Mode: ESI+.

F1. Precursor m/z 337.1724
large (> 20 %)	337.1733 [C12H25N4O7+ precursor],70.0656 [C4H8N+],217.0203
medium (5–20 %)	175.1192 [C6H15N4O2+],60.0562,114.1030 [C5H12N3+],174.9922,319.1613 [C12H23N4O6+ (H2O lost)],257.1602 [C11H21N4O3+ (CH4O4 lost)],112.0873 [C5H10N3+],130.0980 [C5H12N3O+],158.0932 [C6H12N3O2+],217.0023,173.1405 [C7H17N4O+],198.1137 [C10H16NO3+],247.0319,72.0814 [C4H10N+],173.0302 [C4H5N4O4+],193.0027,272.0660,114.0917 [C6H12NO+],157.0352
Assignment: C12H25N4O7+; most likely C12H24N4O7 as [M+H]+. No structure assigned. (p = 0.98). Elutes at 15 s.
Candidates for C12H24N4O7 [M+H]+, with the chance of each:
N2-Fructopyranosylarginine, N=C(N)NCCCC(NCC1(O)OCC(O)C(O)C1O)C(=O)O, p=0.10
NC(N)=NCCCC(NCC(=O)C(O)C(O)C(O)CO)C(=O)O, p=0.06
NC(N)=NCCCC(NC1C(O)OC(CO)C(O)C1O)C(=O)O, p=0.03
something else, p=0.81

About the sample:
Organism: Homo sapiens
Acquired on: Q Exactive
Study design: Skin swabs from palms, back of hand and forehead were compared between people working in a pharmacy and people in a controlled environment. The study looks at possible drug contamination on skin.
Material: skin swab
Study: Pharm vs Control Skin study
Tags: Skin, Metabolomics, Drugs
